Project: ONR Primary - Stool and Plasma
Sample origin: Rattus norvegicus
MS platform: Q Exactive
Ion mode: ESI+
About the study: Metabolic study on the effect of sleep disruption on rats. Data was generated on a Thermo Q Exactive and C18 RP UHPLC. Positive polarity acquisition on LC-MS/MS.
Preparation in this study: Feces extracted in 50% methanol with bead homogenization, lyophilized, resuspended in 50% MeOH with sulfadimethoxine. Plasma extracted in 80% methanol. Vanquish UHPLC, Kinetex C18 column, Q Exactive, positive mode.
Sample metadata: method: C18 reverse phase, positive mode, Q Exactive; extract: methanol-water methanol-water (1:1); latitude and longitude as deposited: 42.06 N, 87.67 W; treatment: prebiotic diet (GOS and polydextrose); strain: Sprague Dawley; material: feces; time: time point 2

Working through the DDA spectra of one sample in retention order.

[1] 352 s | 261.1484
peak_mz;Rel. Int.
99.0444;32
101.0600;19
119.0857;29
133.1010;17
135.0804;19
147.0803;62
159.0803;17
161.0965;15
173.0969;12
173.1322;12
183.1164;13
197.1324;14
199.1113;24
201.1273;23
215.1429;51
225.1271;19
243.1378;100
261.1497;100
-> Ion C16H21O3+, likely [M+H]+ of C16H20O3; structure open.
Structure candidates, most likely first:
0.06 CC(O)C=CC1C=CC(=O)C1=CCCCCCC(=O)O as [M+H-H2O]+
0.05 CC=CCC1C=CC(=O)C1=CCC1CCCC(=O)O1 as [M+H]+
0.89 none of these
Annotated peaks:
99.0444 C5H7O2+
101.0600 C5H9O2+
119.0857 C9H11+
133.1010 C10H13+
135.0804 C9H11O+
147.0803 C10H11O+
159.0803 C11H11O+
161.0965 C11H13O+
173.0969 C12H13O+ (C4H8O2 lost)
173.1322 C13H17+ (C3H4O3 lost)
183.1164 C14H15+ (C2H6O3 lost)
197.1324 C15H17+ (CH2O2 + H2O lost)
199.1113 C14H15O+ (C2H6O2 lost)
201.1273 C14H17O+ (C2H4O2 lost)
215.1429 C15H19O+ (CH2O2 lost)
225.1271 C16H17O+ (2 H2O lost)
243.1378 C16H19O2+ (H2O lost)
261.1497 C16H21O3+ precursor

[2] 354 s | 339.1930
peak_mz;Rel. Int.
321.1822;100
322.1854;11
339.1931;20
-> Ion C20H28NaO3+, likely [M+Na]+ of C20H28O3; structure open.
Structure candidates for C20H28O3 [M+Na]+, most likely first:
0.46 CC(C)(O)c1ccc2c(c1)CCC1C(C)(C(=O)O)CCCC21C
0.10 CC(C)c1ccc2c(c1)C(O)CC1C(C)(C(=O)O)CCCC21C
0.44 none of these
Annotated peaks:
321.1822 C20H26NaO2+ (H2O lost)
339.1931 C20H28NaO3+ precursor

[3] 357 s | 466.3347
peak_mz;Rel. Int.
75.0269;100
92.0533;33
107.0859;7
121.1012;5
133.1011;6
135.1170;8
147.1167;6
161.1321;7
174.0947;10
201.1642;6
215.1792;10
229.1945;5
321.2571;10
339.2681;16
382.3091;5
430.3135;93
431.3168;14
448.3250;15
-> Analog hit: Met-HDCA | CSCCC(NC(=O)CCC(C)C1CCC2C3CC(O)C4CC(O)CCC4(C)C3CCC12C)C(=O)O | [M+H]+ | delta -58.0055 | -C2H2O2. That gives C27H47NO3S ([M+H]+). The scaffold is a hypothesis.
Annotated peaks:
75.0269 C3H7S+
92.0533 C3H10NS+
107.0859 C8H11+
121.1012 C9H13+
133.1011 C10H13+
135.1170 C10H15+
147.1167 C11H15+
161.1321 C12H17+
174.0947 C8H16NOS+
201.1642 C15H21+
215.1792 C16H23+
321.2571 C24H33+
339.2681 C24H35O+
430.3135 C27H44NOS+ (2 H2O lost)
448.3250 C27H46NO2S+ (H2O lost)

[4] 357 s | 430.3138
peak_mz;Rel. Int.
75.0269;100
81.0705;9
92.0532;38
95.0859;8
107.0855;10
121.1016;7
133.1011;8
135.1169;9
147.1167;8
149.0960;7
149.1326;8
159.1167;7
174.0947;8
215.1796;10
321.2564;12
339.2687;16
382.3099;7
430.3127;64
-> Best ion formula, uncertain: C27H44NOS+.
Annotated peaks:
75.0269 C3H7S+
81.0705 C6H9+
92.0532 C3H10NS+
95.0859 C7H11+
107.0855 C8H11+
121.1016 C9H13+
133.1011 C10H13+
135.1169 C10H15+
147.1167 C11H15+
149.0960 C10H13O+
149.1326 C11H17+
159.1167 C12H15+
174.0947 C8H16NOS+
215.1796 C16H23+
339.2687 C24H35O+ (C3H9NS lost)
382.3099 C26H40NO+ (CH4S lost)
430.3127 C27H44NOS+ precursor

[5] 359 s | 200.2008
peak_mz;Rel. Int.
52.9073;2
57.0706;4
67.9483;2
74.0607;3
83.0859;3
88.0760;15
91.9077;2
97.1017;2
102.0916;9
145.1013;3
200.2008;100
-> Ion C12H26NO+, likely [M+H]+ of C12H25NO; structure open. Likely class: Fatty Acyls.
Structure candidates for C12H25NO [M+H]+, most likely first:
0.38 Dodecanamide, CCCCCCCCCCCC(N)=O
0.06 N,N-Dimethyldecanamide, CCCCCCCCCC(=O)N(C)C
0.56 none of these
Annotated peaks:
57.0706 C4H9+
74.0607 C3H8NO+
83.0859 C6H11+
88.0760 C4H10NO+
97.1017 C7H13+
102.0916 C5H12NO+ (C7H14 lost)
200.2008 C12H26NO+ precursor

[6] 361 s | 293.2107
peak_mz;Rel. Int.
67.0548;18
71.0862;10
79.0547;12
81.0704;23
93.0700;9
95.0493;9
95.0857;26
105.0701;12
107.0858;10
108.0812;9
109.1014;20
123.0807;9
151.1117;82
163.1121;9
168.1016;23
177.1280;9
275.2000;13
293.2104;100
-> Composition C18H29O3+; not identified further.
Annotated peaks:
67.0548 C5H7+
71.0862 C5H11+
79.0547 C6H7+
81.0704 C6H9+
93.0700 C7H9+
95.0493 C6H7O+
95.0857 C7H11+
105.0701 C8H9+
107.0858 C8H11+
109.1014 C8H13+
123.0807 C8H11O+
151.1117 C10H15O+
163.1121 C11H15O+
177.1280 C12H17O+
275.2000 C18H27O2+ (H2O lost)
293.2104 C18H29O3+ precursor

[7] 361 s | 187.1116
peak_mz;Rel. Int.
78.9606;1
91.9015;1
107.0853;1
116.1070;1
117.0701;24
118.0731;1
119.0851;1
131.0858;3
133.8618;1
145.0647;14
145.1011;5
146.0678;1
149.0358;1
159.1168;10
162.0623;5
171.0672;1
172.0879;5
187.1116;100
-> Composition C13H15O+; not identified further.
Annotated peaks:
117.0701 C9H9+ (C4H6O lost)
119.0851 C9H11+ (C4H4O lost)
131.0858 C10H11+ (C3H4O lost)
145.0647 C10H9O+ (C3H6 lost)
145.1011 C11H13+ (C2H2O lost)
159.1168 C12H15+ (CO lost)
172.0879 C12H12O+•
187.1116 C13H15O+ precursor

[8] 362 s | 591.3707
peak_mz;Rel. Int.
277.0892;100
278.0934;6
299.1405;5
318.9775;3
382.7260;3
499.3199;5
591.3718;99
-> Unassigned.

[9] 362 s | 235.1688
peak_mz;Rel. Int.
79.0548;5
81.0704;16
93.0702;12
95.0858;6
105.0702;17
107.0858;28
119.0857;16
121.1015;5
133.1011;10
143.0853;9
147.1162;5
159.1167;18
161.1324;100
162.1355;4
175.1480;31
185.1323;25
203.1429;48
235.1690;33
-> Composition C15H23O2+; not identified further.
Annotated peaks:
79.0548 C6H7+
81.0704 C6H9+
93.0702 C7H9+
95.0858 C7H11+
105.0702 C8H9+
107.0858 C8H11+
119.0857 C9H11+
121.1015 C9H13+
133.1011 C10H13+
147.1162 C11H15+ (C4H8O2 lost)
159.1167 C12H15+ (C3H8O2 lost)
161.1324 C12H17+ (C3H6O2 lost)
175.1480 C13H19+ (C2H4O2 lost)
185.1323 C14H17+ (CH6O2 lost)
203.1429 C14H19O+ (CH4O lost)
235.1690 C15H23O2+ precursor

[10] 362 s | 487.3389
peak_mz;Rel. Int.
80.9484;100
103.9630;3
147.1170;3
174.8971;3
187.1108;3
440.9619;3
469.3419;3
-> Unknown.

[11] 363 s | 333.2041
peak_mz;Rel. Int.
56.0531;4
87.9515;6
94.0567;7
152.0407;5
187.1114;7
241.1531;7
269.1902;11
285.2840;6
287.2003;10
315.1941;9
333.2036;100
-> No confident match or formula.

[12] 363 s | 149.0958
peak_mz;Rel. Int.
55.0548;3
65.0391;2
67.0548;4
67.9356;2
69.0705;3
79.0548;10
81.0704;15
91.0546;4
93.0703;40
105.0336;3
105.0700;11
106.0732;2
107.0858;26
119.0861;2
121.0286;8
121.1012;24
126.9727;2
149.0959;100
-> Composition C10H13O+; not identified further.
Annotated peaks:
55.0548 C4H7+ (C6H6O lost)
65.0391 C5H5+ (C5H8O lost)
67.0548 C5H7+ (C5H6O lost)
69.0705 C5H9+ (C5H4O lost)
79.0548 C6H7+ (C4H6O lost)
81.0704 C6H9+ (C4H4O lost)
91.0546 C7H7+ (C3H6O lost)
93.0703 C7H9+ (C3H4O lost)
105.0336 C7H5O+ (C3H8 lost)
105.0700 C8H9+ (C2H4O lost)
107.0858 C8H11+ (C2H2O lost)
119.0861 C9H11+ (CH2O lost)
121.1012 C9H13+ (CO lost)
149.0959 C10H13O+ precursor

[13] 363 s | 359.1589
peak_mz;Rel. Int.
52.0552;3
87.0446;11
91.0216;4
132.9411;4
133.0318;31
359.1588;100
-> No confident match or formula.

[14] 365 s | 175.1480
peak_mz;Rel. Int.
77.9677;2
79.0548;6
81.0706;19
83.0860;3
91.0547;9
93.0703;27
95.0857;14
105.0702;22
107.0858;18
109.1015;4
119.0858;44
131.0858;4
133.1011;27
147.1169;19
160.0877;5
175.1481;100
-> Composition C13H19+; not identified further.
Annotated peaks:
79.0548 C6H7+ (C7H12 lost)
81.0706 C6H9+ (C7H10 lost)
83.0860 C6H11+ (C7H8 lost)
91.0547 C7H7+ (C6H12 lost)
93.0703 C7H9+ (C6H10 lost)
95.0857 C7H11+ (C6H8 lost)
105.0702 C8H9+ (C5H10 lost)
107.0858 C8H11+ (C5H8 lost)
109.1015 C8H13+ (C5H6 lost)
119.0858 C9H11+ (C4H8 lost)
131.0858 C10H11+ (C3H8 lost)
133.1011 C10H13+ (C3H6 lost)
147.1169 C11H15+ (C2H4 lost)
175.1481 C13H19+ precursor

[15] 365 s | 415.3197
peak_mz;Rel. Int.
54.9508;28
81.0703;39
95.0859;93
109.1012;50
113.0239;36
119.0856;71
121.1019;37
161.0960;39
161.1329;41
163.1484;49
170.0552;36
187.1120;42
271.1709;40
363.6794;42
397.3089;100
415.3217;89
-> Composition C27H43O3+; not identified further.
Annotated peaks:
81.0703 C6H9+
95.0859 C7H11+
109.1012 C8H13+
113.0239 C5H5O3+
119.0856 C9H11+
121.1019 C9H13+
161.0960 C11H13O+
161.1329 C12H17+
163.1484 C12H19+
187.1120 C13H15O+
397.3089 C27H41O2+ (H2O lost)
415.3217 C27H43O3+ precursor

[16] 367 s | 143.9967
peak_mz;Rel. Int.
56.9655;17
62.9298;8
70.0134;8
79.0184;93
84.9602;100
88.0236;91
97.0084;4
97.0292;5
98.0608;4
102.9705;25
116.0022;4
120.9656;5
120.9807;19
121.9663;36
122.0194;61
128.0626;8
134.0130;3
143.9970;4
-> Unassigned.

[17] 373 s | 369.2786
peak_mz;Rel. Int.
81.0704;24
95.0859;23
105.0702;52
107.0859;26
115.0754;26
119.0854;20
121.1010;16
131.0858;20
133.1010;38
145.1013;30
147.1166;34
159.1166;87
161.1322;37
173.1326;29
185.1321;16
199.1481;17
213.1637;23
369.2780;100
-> Composition C25H37O2+; not identified further. Likely class: Steroids and steroid derivatives.
Annotated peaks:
81.0704 C6H9+
95.0859 C7H11+
105.0702 C8H9+
107.0859 C8H11+
115.0754 C6H11O2+
119.0854 C9H11+
121.1010 C9H13+
131.0858 C10H11+
133.1010 C10H13+
145.1013 C11H13+
147.1166 C11H15+
159.1166 C12H15+
161.1322 C12H17+
173.1326 C13H17+
185.1321 C14H17+
199.1481 C15H19+
213.1637 C16H21+
369.2780 C25H37O2+ precursor

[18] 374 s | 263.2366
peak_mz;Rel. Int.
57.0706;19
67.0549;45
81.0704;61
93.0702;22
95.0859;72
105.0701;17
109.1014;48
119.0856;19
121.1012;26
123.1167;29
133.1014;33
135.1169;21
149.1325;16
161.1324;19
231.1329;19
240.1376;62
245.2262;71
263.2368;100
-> Composition C18H31O+; not identified further. Likely class: Fatty Acyls.
Annotated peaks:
57.0706 C4H9+
67.0549 C5H7+
81.0704 C6H9+
93.0702 C7H9+
95.0859 C7H11+
105.0701 C8H9+
109.1014 C8H13+
119.0856 C9H11+
121.1012 C9H13+
123.1167 C9H15+
133.1014 C10H13+
135.1169 C10H15+
149.1325 C11H17+
161.1324 C12H17+
245.2262 C18H29+ (H2O lost)
263.2368 C18H31O+ precursor

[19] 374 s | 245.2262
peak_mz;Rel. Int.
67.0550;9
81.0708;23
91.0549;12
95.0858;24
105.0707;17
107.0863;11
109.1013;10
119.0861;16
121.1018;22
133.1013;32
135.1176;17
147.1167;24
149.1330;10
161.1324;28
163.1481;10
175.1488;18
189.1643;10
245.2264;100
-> Composition C18H29+; not identified further.
Annotated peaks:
67.0550 C5H7+
81.0708 C6H9+
91.0549 C7H7+
95.0858 C7H11+
105.0707 C8H9+
107.0863 C8H11+
109.1013 C8H13+
119.0861 C9H11+
121.1018 C9H13+
133.1013 C10H13+
135.1176 C10H15+
147.1167 C11H15+ (C7H14 lost)
149.1330 C11H17+ (C7H12 lost)
161.1324 C12H17+ (C6H12 lost)
163.1481 C12H19+ (C6H10 lost)
175.1488 C13H19+ (C5H10 lost)
189.1643 C14H21+ (C4H8 lost)
245.2264 C18H29+ precursor

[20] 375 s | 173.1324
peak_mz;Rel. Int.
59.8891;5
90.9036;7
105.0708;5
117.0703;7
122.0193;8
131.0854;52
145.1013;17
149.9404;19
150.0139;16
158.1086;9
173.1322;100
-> Composition C13H17+; not identified further.
Structure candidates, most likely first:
0.18 1,4,4-trimethyl-2,3-dihydronaphthalen-1-ol, CC1(C)CCC(C)(O)c2ccccc21 as [M+H-H2O]+
0.06 1,1,6-Trimethyl-1,2-dihydronaphthalene, Cc1ccc2c(c1)C=CCC2(C)C as [M+H]+
0.05 2-(5,6,7,8-tetrahydronaphthalen-2-yl)propan-2-ol, CC(C)(O)c1ccc2c(c1)CCCC2 as [M+H-H2O]+
0.71 none of these
Annotated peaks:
105.0708 C8H9+ (C5H8 lost)
117.0703 C9H9+ (C4H8 lost)
131.0854 C10H11+ (C3H6 lost)
145.1013 C11H13+ (C2H4 lost)
158.1086 C12H14+•
173.1322 C13H17+ precursor
